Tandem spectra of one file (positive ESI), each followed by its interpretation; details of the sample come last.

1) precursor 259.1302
[116.0710, 100](C5H10NO2+) [70.0659, 30](C4H8N+) [242.1025, 25](C11H16NO5+) [259.1299, 24](C11H19N2O5+ (precursor)) [84.0450, 17](C4H6NO+) [144.0658, 10](C6H10NO3+) [130.0866, 10](C6H12NO2+) [241.1183, 8](C11H17N2O4+) [257.1504, 7] [128.0710, 7](C6H10NO2+) [169.0973, 5](C8H13N2O2+) [170.0816, 5](C8H12NO3+) [172.0429, 5] [257.1186, 4] [117.0742, 4] [110.0604, 3] [140.0709, 3] [199.1076, 3]
Annotation: Ion C11H19N2O5+, likely [M+H]+ of C11H18N2O5; structure open. Class: Carboxylic acids and derivatives. Eluted at 125 s.

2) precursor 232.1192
[232.1181, 100](C10H18NO5+ (precursor)) [126.0553, 68](C6H8NO2+) [74.0607, 63](C3H8NO+) [111.0445, 50](C6H7O2+) [84.0450, 39](C4H6NO+) [128.0709, 39](C6H10NO2+) [140.0708, 36](C7H10NO2+) [214.1074, 32](C10H16NO4+) [102.0555, 32](C4H8NO2+) [83.0498, 27](C5H7O+) [130.0865, 27](C6H12NO2+) [98.0606, 26](C5H8NO+) [104.0711, 26](C4H10NO2+) [154.0501, 25](C7H8NO3+) [138.0552, 25](C7H8NO2+) [85.0291, 23](C4H5O2+) [172.0969, 21](C8H14NO3+) [99.0446, 20](C5H7O2+)
Annotation: Composition C10H18NO5+; not identified further. Eluted at 126 s.

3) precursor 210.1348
[87.0447, 100](C4H7O2+) [208.1335, 40] [152.0708, 30] [85.0290, 28](C4H5O2+) [208.1698, 24] [99.0445, 22](C5H7O2+) [129.0549, 20](C6H9O3+) [83.0498, 20](C5H7O+) [143.0704, 19](C7H11O3+) [111.0445, 18](C6H7O2+) [192.0659, 18] [161.0809, 14](C7H13O4+) [151.0756, 14] [192.1021, 14] [191.0817, 14] [178.0501, 13] [71.0135, 13](C3H3O2+) [115.0757, 13](C6H11O2+)
Annotation: Ion C8H20NO5+, likely [M+NH4]+ of C8H16O5; structure open. Class: Organooxygen compounds. Eluted at 126 s.

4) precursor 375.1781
[375.1763, 100](C16H27N2O8+ (precursor)) [331.1500, 15](C14H23N2O7+) [316.1266, 7](C13H20N2O7+•) [310.1164, 4](C14H18N2O6+•) [244.1058, 3](C10H16N2O5+•) [342.1420, 3](C15H22N2O7+•) [256.1057, 3](C11H16N2O5+•) [257.1131, 3](C11H17N2O5+) [360.1530, 3](C15H24N2O8+•) [311.1236, 2](C14H19N2O6+) [332.1537, 2] [184.0844, 2](C8H12N2O3+•) [283.1290, 2](C13H19N2O5+) [315.1193, 2](C13H19N2O7+) [285.1086, 1](C12H17N2O6+) [282.0972, 1](C13H16NO6+) [270.1213, 1] [213.0875, 1](C9H13N2O4+)
Annotation: Ion C16H27N2O8+, likely [M+H]+ of C16H26N2O8; structure open. Eluted at 126 s.

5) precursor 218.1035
[111.0445, 100](C6H7O2+) [126.0552, 89](C6H8NO2+) [155.0704, 82](C8H11O3+) [138.0551, 81](C7H8NO2+) [140.1071, 68](C8H14NO+) [173.0810, 63](C8H13O4+) [128.0709, 56](C6H10NO2+) [84.0814, 53](C5H10N+) [99.0445, 46](C5H7O2+) [84.0450, 42](C4H6NO+) [156.0657, 42](C7H10NO3+) [168.0657, 41](C8H10NO3+) [170.0814, 40](C8H12NO3+) [88.0399, 37](C3H6NO2+) [142.0864, 37](C7H12NO2+) [140.0708, 36](C7H10NO2+) [188.0920, 35](C8H14NO4+) [216.1232, 35]
Annotation: Composition C9H16NO5+; not identified further. Eluted at 128 s.

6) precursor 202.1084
[130.0865, 100](C6H12NO2+) [202.1076, 38](C9H16NO4+ (precursor)) [142.0865, 33](C7H12NO2+) [126.0553, 19](C6H8NO2+) [70.0659, 19](C4H8N+) [84.0450, 16](C4H6NO+) [138.0551, 16](C7H8NO2+) [200.2375, 16] [125.0600, 14](C7H9O2+) [99.0446, 13](C5H7O2+) [156.1021, 13](C8H14NO2+) [111.0445, 13](C6H7O2+) [200.1285, 12] [128.0709, 11](C6H10NO2+) [144.0657, 11](C6H10NO3+) [184.0971, 10](C9H14NO3+) [83.0498, 10](C5H7O+) [140.0707, 10](C7H10NO2+)
Annotation: Composition C9H16NO4+; not identified further. Eluted at 129 s.

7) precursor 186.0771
[138.0551, 100](C7H8NO2+) [144.0657, 63](C6H10NO3+) [126.0552, 60](C6H8NO2+) [186.0763, 54](C8H12NO4+ (precursor)) [163.9404, 36] [168.0657, 34](C8H10NO3+) [184.1335, 32] [84.9603, 31] [128.0709, 26](C6H10NO2+) [111.0445, 25](C6H7O2+) [98.0606, 24](C5H8NO+) [127.0392, 23](C6H7O3+) [184.0971, 21] [114.9566, 21] [117.9801, 19] [125.0600, 19](C7H9O2+) [84.0450, 19](C4H6NO+) [128.9510, 16]
Annotation: Composition C8H12NO4+; not identified further. Eluted at 129 s.

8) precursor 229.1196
[169.0974, 100](C8H13N2O2+) [110.0605, 75](C6H8NO+) [211.1078, 62](C10H15N2O3+) [229.1191, 57](C10H17N2O4+ (precursor)) [126.0553, 54](C6H8NO2+) [151.0868, 46](C8H11N2O+) [152.0709, 43](C8H10NO2+) [128.0710, 33](C6H10NO2+) [127.0869, 31](C6H11N2O+) [227.1378, 24] [82.0658, 24](C5H8N+) [130.0866, 19](C6H12NO2+) [163.9405, 19] [170.0814, 19](C8H12NO3+) [98.0606, 18](C5H8NO+) [70.0659, 18](C4H8N+) [109.0765, 17](C6H9N2+) [210.1129, 14]
Annotation: Composition C10H17N2O4+; not identified further. Eluted at 132 s.

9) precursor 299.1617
[299.1600, 100](C14H23N2O5+ (precursor)) [252.1106, 17](C12H16N2O4+•) [284.1368, 10](C13H20N2O5+•) [225.1236, 10](C11H17N2O3+) [253.1183, 8](C12H17N2O4+) [239.1390, 8](C12H19N2O3+) [224.1157, 6](C11H16N2O3+•) [297.1436, 2] [138.0916, 2](C8H12NO+) [267.1342, 1](C13H19N2O4+) [285.1406, 1] [231.1127, 1](C13H15N2O2+) [281.1494, 1](C14H21N2O4+) [138.0554, 1](C7H8NO2+) [70.0658, 1](C4H8N+) [263.1389, 1](C14H19N2O3+) [297.1889, 1] [226.1272, 1]
Annotation: Ion C14H23N2O5+, likely [M+H]+ of C14H22N2O5; structure open. Class: Carboxylic acids and derivatives. Eluted at 132 s.

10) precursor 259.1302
[116.0710, 100](C5H10NO2+) [259.1303, 45](C11H19N2O5+ (precursor)) [70.0659, 40](C4H8N+) [242.1025, 27](C11H16NO5+) [130.0865, 26](C6H12NO2+) [110.0605, 19](C6H8NO+) [241.1181, 18](C11H17N2O4+) [211.1080, 18](C10H15N2O3+) [84.0450, 17](C4H6NO+) [169.0970, 16](C8H13N2O2+) [185.0919, 14](C8H13N2O3+) [229.1184, 14](C10H17N2O4+) [128.0709, 13](C6H10NO2+) [86.0971, 13](C5H12N+) [152.0708, 13](C8H10NO2+) [138.0551, 13](C7H8NO2+) [257.1511, 11] [144.0657, 11](C6H10NO3+)
Annotation: Ion C11H19N2O5+, likely [M+H]+ of C11H18N2O5; structure open. Class: Carboxylic acids and derivatives. Eluted at 133 s.

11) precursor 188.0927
[128.0708, 100](C6H10NO2+) [170.0813, 55](C8H12NO3+) [111.0444, 45](C6H7O2+) [126.0552, 37](C6H8NO2+) [84.0450, 25](C4H6NO+) [188.0919, 25](C8H14NO4+ (precursor)) [130.0864, 18](C6H12NO2+) [110.0604, 14](C6H8NO+) [83.0498, 14](C5H7O+) [163.9404, 12] [114.0553, 11](C5H8NO2+) [60.0451, 10](C2H6NO+) [98.0606, 9](C5H8NO+) [144.0657, 9](C6H10NO3+) [156.0656, 9](C7H10NO3+) [138.0551, 9](C7H8NO2+) [86.0606, 9](C4H8NO+) [127.0392, 9](C6H7O3+)
Annotation: Composition C8H14NO4+; not identified further. Eluted at 133 s.

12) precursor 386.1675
[155.0341, 100](C7H7O4+) [173.0447, 49](C7H9O5+) [111.0444, 22](C6H7O2+) [113.0237, 19](C5H5O3+) [85.0290, 18](C4H5O2+) [191.0552, 14](C7H11O6+) [83.0498, 13](C5H7O+) [127.0392, 12](C6H7O3+) [170.0811, 10](C8H12NO3+) [99.0446, 8](C5H7O2+) [156.0372, 8] [87.0447, 8](C4H7O2+) [70.0659, 7] [98.0607, 7] [188.0919, 7](C8H14NO4+) [368.0970, 7] [141.0184, 7](C6H5O4+) [384.1650, 6]
Annotation: Ion C14H28NO11+, likely [M+NH4]+ of C14H24O11; structure open. Class: Organooxygen compounds. Eluted at 137 s.

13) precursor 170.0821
[128.0708, 100](C6H10NO2+) [111.0444, 57](C6H7O2+) [128.9510, 22] [170.0813, 19](C8H12NO3+ (precursor)) [110.0604, 16](C6H8NO+) [83.0497, 15](C5H7O+) [168.1384, 11] [152.0707, 9](C8H10NO2+) [84.0450, 8](C4H6NO+) [82.0658, 8](C5H8N+) [130.9666, 7] [86.0606, 7](C4H8NO+) [129.0741, 6] [141.0546, 6](C7H9O3+) [98.0605, 6](C5H8NO+) [126.0552, 6](C6H8NO2+) [130.0081, 5] [148.9771, 4]
Annotation: Composition C8H12NO3+; not identified further. Eluted at 138 s.

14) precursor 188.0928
[128.0708, 100](C6H10NO2+) [170.0813, 54](C8H12NO3+) [111.0444, 46](C6H7O2+) [130.0865, 45](C6H12NO2+) [126.0552, 24](C6H8NO2+) [188.0918, 20](C8H14NO4+ (precursor)) [84.0450, 14](C4H6NO+) [83.0498, 13](C5H7O+) [112.0760, 13](C6H10NO+) [98.0605, 13](C5H8NO+) [110.0605, 11](C6H8NO+) [60.0451, 9](C2H6NO+) [127.0392, 7](C6H7O3+) [69.0342, 7](C4H5O+) [82.0658, 7](C5H8N+) [163.9404, 7] [152.0707, 7](C8H10NO2+) [86.0606, 6](C4H8NO+)
Annotation: Composition C8H14NO4+; not identified further. Class: Organooxygen compounds. Eluted at 139 s.

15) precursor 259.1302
[130.0865, 100](C6H12NO2+) [70.0659, 32](C4H8N+) [241.1183, 20](C11H17N2O4+) [242.1026, 18](C11H16NO5+) [259.1312, 17](C11H19N2O5+ (precursor)) [84.0450, 13](C4H6NO+) [98.0606, 9](C5H8NO+) [185.0926, 6](C8H13N2O3+) [131.0899, 6] [86.0971, 5](C5H12N+) [257.1509, 5] [181.0976, 5](C9H13N2O2+) [257.1656, 5] [116.0710, 4](C5H10NO2+) [243.1342, 4] [102.0555, 4](C4H8NO2+) [130.0501, 4](C5H8NO3+) [72.0815, 4]
Annotation: Composition C11H19N2O5+; not identified further. Class: Carboxylic acids and derivatives. Eluted at 139 s.

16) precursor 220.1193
[170.0814, 100](C8H12NO3+) [175.0868, 81] [218.1184, 68] [120.0578, 65](C8H8O+•) [128.0709, 60](C6H10NO2+) [126.0553, 41](C6H8NO2+) [111.0445, 33](C6H7O2+) [188.0920, 29](C8H14NO4+) [132.1021, 25](C6H14NO2+) [218.1545, 20] [218.1075, 18] [84.0451, 17](C4H6NO+) [112.0762, 17](C6H10NO+) [158.0602, 17] [218.1751, 17] [80.0269, 14](C5H4O+•) [60.0452, 14](C2H6NO+) [110.0605, 14](C6H8NO+)
Annotation: Ion C9H18NO5+, likely [M+H]+ of C9H17NO5; structure open. Class: Organooxygen compounds. Eluted at 140 s.

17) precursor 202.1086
[202.1078, 100](C9H16NO4+ (precursor)) [84.0450, 93](C4H6NO+) [126.0552, 62](C6H8NO2+) [75.0448, 59](C3H7O2+) [142.0864, 51](C7H12NO2+) [138.0551, 41](C7H8NO2+) [114.0917, 41](C6H12NO+) [200.2375, 35] [111.0445, 33](C6H7O2+) [158.1177, 33](C8H16NO2+) [144.0657, 32](C6H10NO3+) [99.0446, 30](C5H7O2+) [83.0498, 28](C5H7O+) [98.0606, 28](C5H8NO+) [200.1284, 24] [97.0653, 24](C6H9O+) [125.0599, 24](C7H9O2+) [86.0970, 24](C5H12N+)
Annotation: Composition C9H16NO4+; not identified further. Eluted at 140 s.

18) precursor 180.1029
[180.1022, 100](C10H14NO2+ (precursor)) [148.0758, 51](C9H10NO+) [121.0322, 37] [117.0549, 32] [178.1229, 22] [134.0966, 22](C9H12N+) [57.0342, 18](C3H5O+) [120.0811, 12](C8H10N+) [121.0651, 10](C8H9O+) [178.0867, 8] [137.0599, 7](C8H9O2+) [150.0551, 7](C8H8NO2+) [111.9687, 7] [87.0446, 6](C4H7O2+) [168.0658, 6] [162.0915, 5](C10H12NO+) [151.0755, 5](C9H11O2+) [85.0290, 5](C4H5O2+)
Annotation: Composition C10H14NO2+; not identified further. Eluted at 141 s.

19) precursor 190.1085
[130.0865, 100](C6H12NO2+) [98.0606, 52](C5H8NO+) [158.0813, 40](C7H12NO3+) [190.1075, 31](C8H16NO4+ (precursor)) [149.0235, 6] [131.0899, 6] [172.0969, 6](C8H14NO3+) [173.0811, 5](C8H13O4+) [56.0502, 5](C3H6N+) [128.0708, 4](C6H10NO2+) [144.1021, 4](C7H14NO2+) [70.0659, 4] [111.0444, 4] [112.0761, 4] [133.0650, 3] [130.0502, 3] [159.0848, 3]
Annotation: Composition C8H16NO4+; not identified further. Class: Carboxylic acids and derivatives. Eluted at 143 s.

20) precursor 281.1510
[281.1492, 100](C14H21N2O4+ (precursor)) [149.0236, 32](C8H5O3+) [279.1332, 21] [263.1392, 19](C14H19N2O3+) [279.1692, 14] [245.1286, 11](C14H17N2O2+) [120.0812, 8](C8H10N+) [72.0815, 8](C4H10N+) [263.1028, 6] [236.1283, 6](C13H18NO3+) [150.0269, 5] [265.1183, 5](C13H17N2O4+) [264.1218, 4] [111.0444, 4](C6H7O2+) [193.0967, 4](C10H13N2O2+) [178.0864, 4](C10H12NO2+) [237.1227, 4](C12H17N2O3+) [264.0862, 4]
Annotation: Composition C14H21N2O4+; not identified further. Eluted at 144 s.

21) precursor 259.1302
[70.0659, 100](C4H8N+) [130.0865, 55](C6H12NO2+) [259.1280, 41](C11H19N2O5+ (precursor)) [86.0970, 24](C5H12N+) [138.0551, 21](C7H8NO2+) [162.0762, 13](C6H12NO4+) [242.1029, 13](C11H16NO5+) [257.1484, 13] [170.0814, 10](C8H12NO3+) [257.1633, 9] [128.0709, 8](C6H10NO2+) [84.0450, 8](C4H6NO+) [229.1182, 7](C10H17N2O4+) [110.0604, 6](C6H8NO+) [102.0555, 6](C4H8NO2+) [198.1128, 6](C10H16NO3+) [116.0709, 5](C5H10NO2+) [111.0445, 5](C6H7O2+)
Annotation: Ion C11H19N2O5+, likely [M+H]+ of C11H18N2O5; structure open. Class: Carboxylic acids and derivatives. Eluted at 145 s.

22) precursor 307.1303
[307.1287, 100](C15H19N2O5+ (precursor)) [289.1186, 30](C15H17N2O4+) [305.1488, 19] [305.1135, 11] [276.1448, 9] [291.1343, 9] [261.1234, 8](C14H17N2O3+) [305.1850, 7] [291.0980, 7](C14H15N2O5+) [290.1005, 6] [262.1066, 6](C14H16NO4+) [263.1388, 5](C14H19N2O3+) [245.1287, 5](C14H17N2O2+) [263.1031, 5](C13H15N2O4+) [126.0553, 5](C6H8NO2+) [138.9736, 5] [229.0968, 5](C13H13N2O2+) [289.1546, 5]
Annotation: Composition C15H19N2O5+; not identified further. Eluted at 145 s.

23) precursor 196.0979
[89.0603, 100](C4H9O2+) [194.1178, 32] [133.0861, 32] [136.0759, 10](C8H10NO+) [107.0707, 5](C4H11O3+) [151.0966, 5] [90.0636, 5] [179.0706, 4] [196.0973, 4](C10H14NO3+ (precursor)) [137.0600, 4]
Annotation: Composition C10H14NO3+; not identified further. Eluted at 145 s.

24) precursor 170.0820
[128.0708, 100](C6H10NO2+) [128.9510, 83] [111.0444, 71](C6H7O2+) [83.0498, 61](C5H7O+) [84.0450, 59](C4H6NO+) [168.1385, 44] [170.0813, 40](C8H12NO3+ (precursor)) [110.0605, 35](C6H8NO+) [130.9666, 26] [126.0552, 25](C6H8NO2+) [136.0758, 22] [152.0708, 20](C8H10NO2+) [148.9772, 19] [146.9614, 17] [130.0081, 17] [82.0658, 17](C5H8N+) [98.0605, 16](C5H8NO+) [157.0497, 15]
Annotation: Composition C8H12NO3+; not identified further. May be an in-source fragment. Eluted at 146 s.

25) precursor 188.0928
[128.0708, 100](C6H10NO2+) [170.0813, 91](C8H12NO3+) [111.0444, 76](C6H7O2+) [126.0552, 49](C6H8NO2+) [83.0498, 49](C5H7O+) [84.0450, 49](C4H6NO+) [130.0864, 39](C6H12NO2+) [188.0916, 36](C8H14NO4+ (precursor)) [98.0606, 29](C5H8NO+) [60.0451, 24](C2H6NO+) [70.0658, 23](C4H8N+) [110.0604, 23](C6H8NO+) [163.9404, 16] [152.0707, 16](C8H10NO2+) [86.0606, 14](C4H8NO+) [82.0658, 14](C5H8N+) [127.0392, 13](C6H7O3+) [101.0602, 12](C5H9O2+)
Annotation: Composition C8H14NO4+; not identified further. May be an in-source fragment. Eluted at 146 s.

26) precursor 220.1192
[170.0813, 100](C8H12NO3+) [128.0709, 38](C6H10NO2+) [111.0445, 33](C6H7O2+) [126.0553, 25](C6H8NO2+) [220.1195, 22](C9H18NO5+ (precursor)) [188.0919, 19](C8H14NO4+) [218.1081, 16] [218.1183, 16] [83.0498, 14](C5H7O+) [84.0450, 14](C4H6NO+) [136.0620, 10] [218.1543, 10] [110.0605, 9](C6H8NO+) [152.0708, 9](C8H10NO2+) [171.0848, 9] [60.0451, 9](C2H6NO+) [203.0817, 8] [86.0607, 6](C4H8NO+)
Annotation: Ion C9H18NO5+, likely [M+H]+ of C9H17NO5; structure open. Class: Organooxygen compounds. Eluted at 147 s.

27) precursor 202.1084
[72.0815, 100](C4H10N+) [202.1075, 27](C9H16NO4+ (precursor)) [140.0707, 22](C7H10NO2+) [84.0450, 19](C4H6NO+) [70.0658, 18](C4H8N+) [98.0605, 16](C5H8NO+) [126.0552, 15](C6H8NO2+) [142.0864, 13](C7H12NO2+) [200.1201, 12] [75.0447, 11](C3H7O2+) [111.0445, 11](C6H7O2+) [104.0711, 10](C4H10NO2+) [138.0551, 10](C7H8NO2+) [200.1287, 8] [83.0498, 8](C5H7O+) [99.0446, 8](C5H7O2+) [200.2373, 7] [128.0708, 7](C6H10NO2+)
Annotation: Composition C9H16NO4+; not identified further. Eluted at 148 s.

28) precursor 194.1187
[136.0758, 100](C8H10NO+) [194.1176, 76](C11H16NO2+ (precursor)) [137.0598, 38](C8H9O2+) [179.0704, 36] [192.1384, 17] [119.0495, 12](C8H7O+) [147.0441, 10] [192.1022, 8] [89.0603, 8] [166.0865, 6](C9H12NO2+) [176.1070, 6](C11H14NO+) [91.0548, 4] [176.0706, 3]
Annotation: Ion C11H16NO2+, likely [M+H]+ of C11H15NO2; structure open. Eluted at 152 s.

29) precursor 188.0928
[128.0708, 100](C6H10NO2+) [127.0392, 88](C6H7O3+) [170.0813, 85](C8H12NO3+) [111.0444, 74](C6H7O2+) [188.0917, 72](C8H14NO4+ (precursor)) [126.0552, 69](C6H8NO2+) [84.0450, 64](C4H6NO+) [99.0445, 54](C5H7O2+) [69.0342, 49](C4H5O+) [83.0498, 47](C5H7O+) [98.0606, 40](C5H8NO+) [163.9404, 39] [186.0916, 37] [110.0605, 33](C6H8NO+) [81.0341, 32](C5H5O+) [86.0970, 31](C5H12N+) [137.0235, 31] [115.0393, 30](C5H7O3+)
Annotation: Composition C8H14NO4+; not identified further. Eluted at 152 s.

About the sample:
Listed for the study as a whole: Synechococcus, environmental samples
Mass spectrometer: Q Exactive HF-X
Study design: Interlaboratory comparison of LC-MS analysis of marine dissolved organic matter and algal extracts. Runs are replicate injections of DOM samples and blanks from one lab in positive mode.
Preparation in this study: Solid-phase extracted (PPL) marine DOM samples; LC-MS/MS on Q Exactive HF-X, positive ionisation, MS2 acquisition.
Method: positive mode, MS2, Q Exactive HF-X
Data set: DOM Interlab-LCMS 2021 - lab 18
